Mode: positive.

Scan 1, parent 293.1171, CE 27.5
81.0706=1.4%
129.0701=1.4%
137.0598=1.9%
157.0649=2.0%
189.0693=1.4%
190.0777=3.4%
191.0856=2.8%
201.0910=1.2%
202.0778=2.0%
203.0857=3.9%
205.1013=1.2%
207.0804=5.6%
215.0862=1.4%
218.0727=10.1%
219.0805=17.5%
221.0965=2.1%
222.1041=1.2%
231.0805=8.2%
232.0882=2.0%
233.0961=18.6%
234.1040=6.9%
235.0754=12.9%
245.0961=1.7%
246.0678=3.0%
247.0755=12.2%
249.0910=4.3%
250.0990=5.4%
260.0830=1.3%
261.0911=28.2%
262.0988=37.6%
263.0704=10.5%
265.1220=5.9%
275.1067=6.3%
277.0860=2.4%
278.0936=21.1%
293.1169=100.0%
The ion is C19H17O3+. Estimated probability 1.00.
Annotated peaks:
293.1169 = C19H17O3+ precursor
278.0936 = C18H14O3+•
277.0860 = C18H13O3+ (loss of CH4)
275.1067 = C19H15O2+ (loss of H2O)
265.1220 = C18H17O2+ (loss of CO)
263.0704 = C17H11O3+ (loss of C2H6)
262.0988 = C18H14O2+•
261.0911 = C18H13O2+ (loss of CH4O)
250.0990 = C17H14O2+•
249.0910 = C17H13O2+ (loss of C2H4O)
247.0755 = C17H11O2+ (loss of C2H6O)
245.0961 = C18H13O+ (loss of CH4O2)
235.0754 = C16H11O2+ (loss of C3H6O)
234.1040 = C17H14O+•
233.0961 = C17H13O+ (loss of C2H4O2)
231.0805 = C17H11O+ (loss of C2H6O2)
221.0965 = C16H13O+ (loss of C3H4O2)
219.0805 = C16H11O+ (loss of C3H6O2)
218.0727 = C16H10O+•
207.0804 = C15H11O+ (loss of C4H6O2)
203.0857 = C16H11+ (loss of C3H6O3)
191.0856 = C15H11+
157.0649 = C11H9O+
137.0598 = C8H9O2+

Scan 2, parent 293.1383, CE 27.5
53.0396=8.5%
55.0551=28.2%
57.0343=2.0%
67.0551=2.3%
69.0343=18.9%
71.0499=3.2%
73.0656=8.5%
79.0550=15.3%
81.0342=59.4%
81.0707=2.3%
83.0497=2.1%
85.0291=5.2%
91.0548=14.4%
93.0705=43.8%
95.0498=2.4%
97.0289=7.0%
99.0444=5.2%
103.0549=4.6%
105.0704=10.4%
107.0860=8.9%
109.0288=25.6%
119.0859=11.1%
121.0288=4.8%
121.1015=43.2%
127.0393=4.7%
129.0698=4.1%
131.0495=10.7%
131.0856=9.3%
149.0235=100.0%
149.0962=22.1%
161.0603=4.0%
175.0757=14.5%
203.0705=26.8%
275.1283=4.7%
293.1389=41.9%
The ion is C16H21O5+. Estimated probability 0.99.
Annotated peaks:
293.1389 = C16H21O5+ precursor
275.1283 = C16H19O4+ (loss of H2O)
203.0705 = C12H11O3+ (loss of C4H10O2)
175.0757 = C11H11O2+
161.0603 = C10H9O2+
149.0962 = C10H13O+
149.0235 = C8H5O3+
131.0856 = C10H11+
131.0495 = C9H7O+
129.0698 = C10H9+
127.0393 = C6H7O3+
121.1015 = C9H13+
121.0288 = C7H5O2+
119.0859 = C9H11+
109.0288 = C6H5O2+
107.0860 = C8H11+
105.0704 = C8H9+
103.0549 = C8H7+
99.0444 = C5H7O2+
97.0289 = C5H5O2+
93.0705 = C7H9+
91.0548 = C7H7+
85.0291 = C4H5O2+
81.0342 = C5H5O+
79.0550 = C6H7+
73.0656 = C4H9O+
69.0343 = C4H5O+
55.0551 = C4H7+
53.0396 = C4H5+

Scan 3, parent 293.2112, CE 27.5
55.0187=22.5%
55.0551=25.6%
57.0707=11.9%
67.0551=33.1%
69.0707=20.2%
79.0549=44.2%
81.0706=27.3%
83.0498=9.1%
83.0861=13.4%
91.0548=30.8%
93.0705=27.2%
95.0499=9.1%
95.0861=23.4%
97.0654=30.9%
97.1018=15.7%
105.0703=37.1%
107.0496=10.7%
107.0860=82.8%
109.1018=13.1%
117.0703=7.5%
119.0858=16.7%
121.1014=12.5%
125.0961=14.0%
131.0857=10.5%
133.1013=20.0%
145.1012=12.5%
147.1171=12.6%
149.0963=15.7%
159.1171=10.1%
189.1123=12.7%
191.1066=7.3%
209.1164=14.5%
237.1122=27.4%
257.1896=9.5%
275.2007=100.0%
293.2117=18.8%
The ion is C18H29O3+. Likely class: Fatty Acyls. Estimated probability 1.00.
Annotated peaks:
293.2117 = C18H29O3+ precursor
275.2007 = C18H27O2+ (loss of H2O)
257.1896 = C18H25O+ (loss of 2 H2O)
191.1066 = C12H15O2+
159.1171 = C12H15+
149.0963 = C10H13O+
147.1171 = C11H15+
145.1012 = C11H13+
133.1013 = C10H13+
131.0857 = C10H11+
125.0961 = C8H13O+
121.1014 = C9H13+
119.0858 = C9H11+
117.0703 = C9H9+
109.1018 = C8H13+
107.0860 = C8H11+
107.0496 = C7H7O+
105.0703 = C8H9+
97.1018 = C7H13+
97.0654 = C6H9O+
95.0861 = C7H11+
95.0499 = C6H7O+
93.0705 = C7H9+
91.0548 = C7H7+
83.0861 = C6H11+
83.0498 = C5H7O+
81.0706 = C6H9+
79.0549 = C6H7+
69.0707 = C5H9+
67.0551 = C5H7+
57.0707 = C4H9+
55.0551 = C4H7+
55.0187 = C3H3O+

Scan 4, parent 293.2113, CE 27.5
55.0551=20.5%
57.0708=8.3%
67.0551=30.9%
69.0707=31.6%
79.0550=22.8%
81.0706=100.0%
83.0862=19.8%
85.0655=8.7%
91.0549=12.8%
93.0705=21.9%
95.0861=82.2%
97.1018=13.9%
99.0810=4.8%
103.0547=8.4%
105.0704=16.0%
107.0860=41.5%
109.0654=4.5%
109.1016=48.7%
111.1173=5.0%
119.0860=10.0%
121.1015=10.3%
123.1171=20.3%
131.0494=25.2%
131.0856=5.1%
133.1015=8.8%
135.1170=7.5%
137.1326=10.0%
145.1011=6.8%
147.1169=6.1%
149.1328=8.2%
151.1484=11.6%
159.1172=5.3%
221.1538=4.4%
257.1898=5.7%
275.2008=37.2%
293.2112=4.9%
The ion is C18H29O3+. Likely class: Fatty Acyls. Estimated probability 1.00.
Annotated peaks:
293.2112 = C18H29O3+ precursor
275.2008 = C18H27O2+ (loss of H2O)
257.1898 = C18H25O+ (loss of 2 H2O)
221.1538 = C14H21O2+ (loss of C4H8O)
159.1172 = C12H15+
151.1484 = C11H19+
149.1328 = C11H17+
147.1169 = C11H15+
145.1011 = C11H13+
137.1326 = C10H17+
135.1170 = C10H15+
133.1015 = C10H13+
131.0856 = C10H11+
131.0494 = C9H7O+
123.1171 = C9H15+
121.1015 = C9H13+
119.0860 = C9H11+
111.1173 = C8H15+
109.1016 = C8H13+
109.0654 = C7H9O+
107.0860 = C8H11+
105.0704 = C8H9+
103.0547 = C8H7+
99.0810 = C6H11O+
97.1018 = C7H13+
95.0861 = C7H11+
93.0705 = C7H9+
91.0549 = C7H7+
85.0655 = C5H9O+
83.0862 = C6H11+
81.0706 = C6H9+
79.0550 = C6H7+
69.0707 = C5H9+
67.0551 = C5H7+
57.0708 = C4H9+
55.0551 = C4H7+

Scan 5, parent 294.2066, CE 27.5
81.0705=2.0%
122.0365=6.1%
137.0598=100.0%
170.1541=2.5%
The ion is C17H28NO3+. Likely class: Phenols. Estimated probability 1.00.
Annotated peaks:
137.0598 = C8H9O2+

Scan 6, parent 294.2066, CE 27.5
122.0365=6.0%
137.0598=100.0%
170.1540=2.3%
The ion is C17H28NO3+. Likely class: Phenols. Estimated probability 1.00.
Annotated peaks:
137.0598 = C8H9O2+

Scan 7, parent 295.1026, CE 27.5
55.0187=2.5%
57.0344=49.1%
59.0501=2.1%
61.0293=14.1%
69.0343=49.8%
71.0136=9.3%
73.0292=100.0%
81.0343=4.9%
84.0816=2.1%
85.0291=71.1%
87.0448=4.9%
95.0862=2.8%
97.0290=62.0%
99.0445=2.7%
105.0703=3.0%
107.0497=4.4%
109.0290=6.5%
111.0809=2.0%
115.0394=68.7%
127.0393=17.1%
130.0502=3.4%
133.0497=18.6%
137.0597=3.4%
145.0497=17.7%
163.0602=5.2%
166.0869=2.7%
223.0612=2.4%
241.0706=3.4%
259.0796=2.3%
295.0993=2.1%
The ion is C11H19O9+. Estimated probability 1.00.
Annotated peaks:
163.0602 = C6H11O5+
145.0497 = C6H9O4+
133.0497 = C5H9O4+
127.0393 = C6H7O3+
115.0394 = C5H7O3+
109.0290 = C6H5O2+
107.0497 = C7H7O+
97.0290 = C5H5O2+
87.0448 = C4H7O2+
85.0291 = C4H5O2+
81.0343 = C5H5O+
73.0292 = C3H5O2+
71.0136 = C3H3O2+
69.0343 = C4H5O+
61.0293 = C2H5O2+
57.0344 = C3H5O+
Ranked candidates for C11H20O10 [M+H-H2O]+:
15% Vicianose, OC1COC(OCC2OC(O)C(O)C(O)C2O)C(O)C1O
3% O=CC(O)C(O)C(O)COC1OC(CO)C(O)C(O)C1O
82% not listed

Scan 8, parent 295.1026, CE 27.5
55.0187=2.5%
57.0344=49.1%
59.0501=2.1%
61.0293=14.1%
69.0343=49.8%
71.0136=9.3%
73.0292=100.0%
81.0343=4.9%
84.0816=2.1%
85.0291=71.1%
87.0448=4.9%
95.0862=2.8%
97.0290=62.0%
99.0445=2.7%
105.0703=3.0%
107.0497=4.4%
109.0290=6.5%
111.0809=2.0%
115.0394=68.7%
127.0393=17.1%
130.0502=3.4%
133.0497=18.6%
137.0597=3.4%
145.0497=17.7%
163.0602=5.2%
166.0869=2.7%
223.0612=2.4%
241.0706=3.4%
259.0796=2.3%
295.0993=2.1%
The ion is C11H19O9+. Estimated probability 1.00.
Annotated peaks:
163.0602 = C6H11O5+
145.0497 = C6H9O4+
133.0497 = C5H9O4+
127.0393 = C6H7O3+
115.0394 = C5H7O3+
109.0290 = C6H5O2+
107.0497 = C7H7O+
97.0290 = C5H5O2+
87.0448 = C4H7O2+
85.0291 = C4H5O2+
81.0343 = C5H5O+
73.0292 = C3H5O2+
71.0136 = C3H3O2+
69.0343 = C4H5O+
61.0293 = C2H5O2+
57.0344 = C3H5O+
Ranked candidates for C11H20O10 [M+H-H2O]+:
15% Vicianose, OC1COC(OCC2OC(O)C(O)C(O)C2O)C(O)C1O
3% O=CC(O)C(O)C(O)COC1OC(CO)C(O)C(O)C1O
82% not listed

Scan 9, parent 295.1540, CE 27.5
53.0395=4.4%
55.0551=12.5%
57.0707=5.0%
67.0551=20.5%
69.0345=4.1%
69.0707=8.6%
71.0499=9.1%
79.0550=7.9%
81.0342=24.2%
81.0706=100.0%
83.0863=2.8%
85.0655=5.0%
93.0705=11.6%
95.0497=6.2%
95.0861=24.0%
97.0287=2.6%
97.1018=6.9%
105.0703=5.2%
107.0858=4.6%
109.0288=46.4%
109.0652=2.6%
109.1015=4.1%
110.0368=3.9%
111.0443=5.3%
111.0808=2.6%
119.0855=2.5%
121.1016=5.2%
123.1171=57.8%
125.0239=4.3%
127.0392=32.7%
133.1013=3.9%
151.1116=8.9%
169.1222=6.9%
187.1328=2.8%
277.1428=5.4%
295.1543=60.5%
C16H23O5+; most likely C16H22O5 as [M+H]+. No structure assigned. Estimated probability 0.93.
Annotated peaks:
295.1543 = C16H23O5+ precursor
169.1222 = C10H17O2+
151.1116 = C10H15O+
127.0392 = C6H7O3+
125.0239 = C6H5O3+
123.1171 = C9H15+
121.1016 = C9H13+
111.0443 = C6H7O2+
109.1015 = C8H13+
109.0288 = C6H5O2+
107.0858 = C8H11+
105.0703 = C8H9+
97.1018 = C7H13+
95.0861 = C7H11+
95.0497 = C6H7O+
93.0705 = C7H9+
85.0655 = C5H9O+
81.0706 = C6H9+
81.0342 = C5H5O+
79.0550 = C6H7+
71.0499 = C4H7O+
69.0707 = C5H9+
69.0345 = C4H5O+
67.0551 = C5H7+
57.0707 = C4H9+
55.0551 = C4H7+
53.0395 = C4H5+

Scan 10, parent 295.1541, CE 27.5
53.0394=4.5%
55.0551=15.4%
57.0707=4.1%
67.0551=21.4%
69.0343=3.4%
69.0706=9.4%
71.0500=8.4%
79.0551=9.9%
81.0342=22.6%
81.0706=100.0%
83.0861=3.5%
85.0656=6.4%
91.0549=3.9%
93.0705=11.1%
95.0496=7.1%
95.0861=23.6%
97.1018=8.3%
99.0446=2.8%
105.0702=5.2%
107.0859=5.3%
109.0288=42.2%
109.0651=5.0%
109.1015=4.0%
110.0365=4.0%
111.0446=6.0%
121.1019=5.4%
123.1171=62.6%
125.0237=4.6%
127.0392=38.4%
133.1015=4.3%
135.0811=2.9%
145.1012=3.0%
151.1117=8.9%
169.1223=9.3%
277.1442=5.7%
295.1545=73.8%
C16H23O5+; most likely C16H22O5 as [M+H]+. No structure assigned. Estimated probability 0.93.
Annotated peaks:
295.1545 = C16H23O5+ precursor
277.1442 = C16H21O4+ (loss of H2O)
169.1223 = C10H17O2+
151.1117 = C10H15O+
133.1015 = C10H13+
127.0392 = C6H7O3+
125.0237 = C6H5O3+
123.1171 = C9H15+
121.1019 = C9H13+
111.0446 = C6H7O2+
109.1015 = C8H13+
109.0651 = C7H9O+
109.0288 = C6H5O2+
107.0859 = C8H11+
105.0702 = C8H9+
97.1018 = C7H13+
95.0861 = C7H11+
95.0496 = C6H7O+
93.0705 = C7H9+
85.0656 = C5H9O+
81.0706 = C6H9+
81.0342 = C5H5O+
79.0551 = C6H7+
71.0500 = C4H7O+
69.0706 = C5H9+
67.0551 = C5H7+
57.0707 = C4H9+
55.0551 = C4H7+
53.0394 = C4H5+

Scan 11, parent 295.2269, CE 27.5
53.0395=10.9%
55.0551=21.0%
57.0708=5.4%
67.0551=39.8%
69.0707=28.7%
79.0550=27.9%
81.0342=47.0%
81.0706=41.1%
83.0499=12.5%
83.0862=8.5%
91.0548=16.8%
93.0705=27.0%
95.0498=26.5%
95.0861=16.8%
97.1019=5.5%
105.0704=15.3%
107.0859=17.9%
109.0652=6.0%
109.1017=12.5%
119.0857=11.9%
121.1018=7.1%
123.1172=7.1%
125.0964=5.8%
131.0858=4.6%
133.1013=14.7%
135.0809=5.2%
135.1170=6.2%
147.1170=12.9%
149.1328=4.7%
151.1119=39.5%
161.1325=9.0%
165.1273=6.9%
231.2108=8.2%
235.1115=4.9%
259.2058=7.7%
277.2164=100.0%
The ion is C18H31O3+. Estimated probability 1.00.
Annotated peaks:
277.2164 = C18H29O2+ (loss of H2O)
259.2058 = C18H27O+ (loss of 2 H2O)
231.2108 = C17H27+ (loss of CH2O2 + H2O)
165.1273 = C11H17O+
161.1325 = C12H17+
151.1119 = C10H15O+
149.1328 = C11H17+
147.1170 = C11H15+
135.1170 = C10H15+
135.0809 = C9H11O+
133.1013 = C10H13+
131.0858 = C10H11+
125.0964 = C8H13O+
123.1172 = C9H15+
121.1018 = C9H13+
119.0857 = C9H11+
109.1017 = C8H13+
109.0652 = C7H9O+
107.0859 = C8H11+
105.0704 = C8H9+
97.1019 = C7H13+
95.0861 = C7H11+
95.0498 = C6H7O+
93.0705 = C7H9+
91.0548 = C7H7+
83.0862 = C6H11+
83.0499 = C5H7O+
81.0706 = C6H9+
81.0342 = C5H5O+
79.0550 = C6H7+
69.0707 = C5H9+
67.0551 = C5H7+
57.0708 = C4H9+
55.0551 = C4H7+
53.0395 = C4H5+

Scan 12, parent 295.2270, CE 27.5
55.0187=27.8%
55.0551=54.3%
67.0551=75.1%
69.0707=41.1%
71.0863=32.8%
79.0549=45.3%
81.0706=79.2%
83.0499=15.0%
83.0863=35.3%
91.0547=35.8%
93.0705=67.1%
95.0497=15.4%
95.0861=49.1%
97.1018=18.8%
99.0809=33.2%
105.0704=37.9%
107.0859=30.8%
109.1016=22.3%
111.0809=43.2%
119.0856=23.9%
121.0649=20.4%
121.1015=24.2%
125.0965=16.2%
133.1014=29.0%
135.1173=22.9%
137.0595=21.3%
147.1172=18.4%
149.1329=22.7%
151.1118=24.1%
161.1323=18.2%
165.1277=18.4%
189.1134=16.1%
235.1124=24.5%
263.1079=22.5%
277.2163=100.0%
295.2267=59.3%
The ion is C18H31O3+. Estimated probability 1.00.
Annotated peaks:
295.2267 = C18H31O3+ precursor
277.2163 = C18H29O2+ (loss of H2O)
165.1277 = C11H17O+
161.1323 = C12H17+
151.1118 = C10H15O+
149.1329 = C11H17+
147.1172 = C11H15+
137.0595 = C8H9O2+
135.1173 = C10H15+
133.1014 = C10H13+
125.0965 = C8H13O+
121.1015 = C9H13+
121.0649 = C8H9O+
119.0856 = C9H11+
111.0809 = C7H11O+
109.1016 = C8H13+
107.0859 = C8H11+
105.0704 = C8H9+
99.0809 = C6H11O+
97.1018 = C7H13+
95.0861 = C7H11+
95.0497 = C6H7O+
93.0705 = C7H9+
91.0547 = C7H7+
83.0863 = C6H11+
83.0499 = C5H7O+
81.0706 = C6H9+
79.0549 = C6H7+
71.0863 = C5H11+
69.0707 = C5H9+
67.0551 = C5H7+
55.0551 = C4H7+
55.0187 = C3H3O+

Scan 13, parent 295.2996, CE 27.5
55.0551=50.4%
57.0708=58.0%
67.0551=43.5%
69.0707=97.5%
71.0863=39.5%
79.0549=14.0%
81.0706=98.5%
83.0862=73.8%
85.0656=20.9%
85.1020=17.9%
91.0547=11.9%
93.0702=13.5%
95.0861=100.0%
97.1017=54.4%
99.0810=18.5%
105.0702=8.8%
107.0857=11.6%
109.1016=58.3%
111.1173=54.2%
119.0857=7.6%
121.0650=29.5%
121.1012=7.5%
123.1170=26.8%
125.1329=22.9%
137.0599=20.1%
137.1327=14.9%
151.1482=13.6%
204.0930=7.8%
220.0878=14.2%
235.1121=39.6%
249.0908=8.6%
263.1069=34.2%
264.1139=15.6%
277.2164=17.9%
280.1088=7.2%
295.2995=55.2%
The ion is C20H39O+. Estimated probability 0.99.
Annotated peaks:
295.2995 = C20H39O+ precursor
151.1482 = C11H19+
137.1327 = C10H17+
125.1329 = C9H17+
123.1170 = C9H15+
121.1012 = C9H13+
111.1173 = C8H15+
109.1016 = C8H13+
107.0857 = C8H11+
99.0810 = C6H11O+
97.1017 = C7H13+
95.0861 = C7H11+
93.0702 = C7H9+
85.1020 = C6H13+
85.0656 = C5H9O+
83.0862 = C6H11+
81.0706 = C6H9+
79.0549 = C6H7+
71.0863 = C5H11+
69.0707 = C5H9+
67.0551 = C5H7+
57.0708 = C4H9+
55.0551 = C4H7+

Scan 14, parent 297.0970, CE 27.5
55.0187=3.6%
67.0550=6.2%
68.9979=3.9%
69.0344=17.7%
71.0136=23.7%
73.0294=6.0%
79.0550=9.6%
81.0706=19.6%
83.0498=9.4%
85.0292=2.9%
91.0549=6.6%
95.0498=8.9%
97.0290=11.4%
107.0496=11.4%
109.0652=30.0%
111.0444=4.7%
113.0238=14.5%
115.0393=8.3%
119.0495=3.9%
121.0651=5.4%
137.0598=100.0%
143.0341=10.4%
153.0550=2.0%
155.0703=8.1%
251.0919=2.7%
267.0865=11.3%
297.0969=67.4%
The ion is C14H17O7+. Estimated probability 0.99.
Annotated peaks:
297.0969 = C14H17O7+ precursor
267.0865 = C13H15O6+ (loss of CH2O)
155.0703 = C8H11O3+
143.0341 = C6H7O4+
137.0598 = C8H9O2+
121.0651 = C8H9O+
115.0393 = C5H7O3+
113.0238 = C5H5O3+
111.0444 = C6H7O2+
109.0652 = C7H9O+
107.0496 = C7H7O+
97.0290 = C5H5O2+
95.0498 = C6H7O+
91.0549 = C7H7+
83.0498 = C5H7O+
81.0706 = C6H9+
79.0550 = C6H7+
73.0294 = C3H5O2+
71.0136 = C3H3O2+
69.0344 = C4H5O+
67.0550 = C5H7+

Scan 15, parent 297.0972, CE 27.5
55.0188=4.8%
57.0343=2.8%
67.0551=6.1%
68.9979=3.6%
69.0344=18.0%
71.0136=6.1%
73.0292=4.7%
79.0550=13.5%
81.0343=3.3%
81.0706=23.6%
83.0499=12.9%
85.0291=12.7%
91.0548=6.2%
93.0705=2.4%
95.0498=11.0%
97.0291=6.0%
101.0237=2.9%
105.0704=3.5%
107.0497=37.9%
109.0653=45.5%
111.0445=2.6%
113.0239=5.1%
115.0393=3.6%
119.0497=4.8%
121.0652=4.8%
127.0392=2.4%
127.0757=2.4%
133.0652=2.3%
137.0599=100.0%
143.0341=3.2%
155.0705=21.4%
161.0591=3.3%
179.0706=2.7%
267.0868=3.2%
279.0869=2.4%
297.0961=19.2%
The ion is C14H17O7+. Estimated probability 0.99.
Annotated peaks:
297.0961 = C14H17O7+ precursor
155.0705 = C8H11O3+
137.0599 = C8H9O2+
121.0652 = C8H9O+
119.0497 = C8H7O+
113.0239 = C5H5O3+
109.0653 = C7H9O+
107.0497 = C7H7O+
97.0291 = C5H5O2+
95.0498 = C6H7O+
91.0548 = C7H7+
85.0291 = C4H5O2+
83.0499 = C5H7O+
81.0706 = C6H9+
79.0550 = C6H7+
73.0292 = C3H5O2+
71.0136 = C3H3O2+
69.0344 = C4H5O+
67.0551 = C5H7+
55.0188 = C3H3O+

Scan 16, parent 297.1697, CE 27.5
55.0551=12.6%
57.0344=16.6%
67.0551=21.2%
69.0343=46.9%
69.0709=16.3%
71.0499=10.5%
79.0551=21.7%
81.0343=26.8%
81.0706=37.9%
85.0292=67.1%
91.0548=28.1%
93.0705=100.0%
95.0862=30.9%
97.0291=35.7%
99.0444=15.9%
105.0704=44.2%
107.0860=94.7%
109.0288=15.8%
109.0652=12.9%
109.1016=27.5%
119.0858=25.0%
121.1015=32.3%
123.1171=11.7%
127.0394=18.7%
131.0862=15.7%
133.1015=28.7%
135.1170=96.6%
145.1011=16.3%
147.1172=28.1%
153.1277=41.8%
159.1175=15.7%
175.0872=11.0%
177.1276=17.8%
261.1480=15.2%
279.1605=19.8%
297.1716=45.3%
The ion is C16H25O5+. Estimated probability 1.00.
Annotated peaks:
297.1716 = C16H25O5+ precursor
279.1605 = C16H23O4+ (loss of H2O)
177.1276 = C12H17O+
159.1175 = C12H15+
153.1277 = C10H17O+
147.1172 = C11H15+
145.1011 = C11H13+
135.1170 = C10H15+
133.1015 = C10H13+
131.0862 = C10H11+
127.0394 = C6H7O3+
123.1171 = C9H15+
121.1015 = C9H13+
119.0858 = C9H11+
109.1016 = C8H13+
109.0652 = C7H9O+
109.0288 = C6H5O2+
107.0860 = C8H11+
105.0704 = C8H9+
99.0444 = C5H7O2+
97.0291 = C5H5O2+
95.0862 = C7H11+
93.0705 = C7H9+
91.0548 = C7H7+
85.0292 = C4H5O2+
81.0706 = C6H9+
81.0343 = C5H5O+
79.0551 = C6H7+
71.0499 = C4H7O+
69.0709 = C5H9+
69.0343 = C4H5O+
67.0551 = C5H7+
57.0344 = C3H5O+
55.0551 = C4H7+

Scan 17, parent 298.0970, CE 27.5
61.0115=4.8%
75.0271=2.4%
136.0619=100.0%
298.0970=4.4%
[M+H]+, C11H15N5O3S, CSCC1OC(n2cnc3c(N)ncnc32)C(O)C1O, 5'-methylthioadenosine [level 2] No standard was run, so an isomer is possible. Belongs to 5-deoxyribonucleosides.
Annotated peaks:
298.0970 = C11H16N5O3S+ precursor
136.0619 = C5H6N5+ protonated adenine
75.0271 = C3H7S+
61.0115 = C2H5S+

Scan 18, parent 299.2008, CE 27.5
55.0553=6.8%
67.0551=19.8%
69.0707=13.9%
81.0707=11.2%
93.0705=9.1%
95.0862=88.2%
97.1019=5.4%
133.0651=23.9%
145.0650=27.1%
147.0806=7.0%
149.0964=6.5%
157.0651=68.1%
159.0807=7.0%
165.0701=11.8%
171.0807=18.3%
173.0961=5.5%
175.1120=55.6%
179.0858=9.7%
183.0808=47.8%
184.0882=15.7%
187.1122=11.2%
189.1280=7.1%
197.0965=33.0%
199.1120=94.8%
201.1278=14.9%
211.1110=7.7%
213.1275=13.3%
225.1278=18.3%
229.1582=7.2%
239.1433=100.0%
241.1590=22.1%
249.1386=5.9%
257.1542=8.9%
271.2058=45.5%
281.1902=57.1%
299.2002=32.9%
The ion is C20H27O2+. Estimated probability 1.00.
Annotated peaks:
299.2002 = C20H27O2+ precursor
281.1902 = C20H25O+ (loss of H2O)
271.2058 = C19H27O+ (loss of CO)
257.1542 = C17H21O2+ (loss of C3H6)
241.1590 = C17H21O+ (loss of C3H6O)
239.1433 = C17H19O+ (loss of C3H8O)
229.1582 = C16H21O+ (loss of C4H6O)
225.1278 = C16H17O+ (loss of C4H10O)
213.1275 = C15H17O+ (loss of C5H10O)
201.1278 = C14H17O+ (loss of C6H10O)
199.1120 = C14H15O+
197.0965 = C14H13O+
189.1280 = C13H17O+
187.1122 = C13H15O+
184.0882 = C13H12O+•
183.0808 = C13H11O+
175.1120 = C12H15O+
173.0961 = C12H13O+
171.0807 = C12H11O+
159.0807 = C11H11O+
157.0651 = C11H9O+
149.0964 = C10H13O+
147.0806 = C10H11O+
145.0650 = C10H9O+
133.0651 = C9H9O+
97.1019 = C7H13+
95.0862 = C7H11+
93.0705 = C7H9+
81.0707 = C6H9+
69.0707 = C5H9+
67.0551 = C5H7+
55.0553 = C4H7+

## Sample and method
Study organism: Forsythia viridissima
Instrument: Q Exactive
Dataset: Reference metabolome of Forsythia viridissima, several tissues, redundant spectra removed
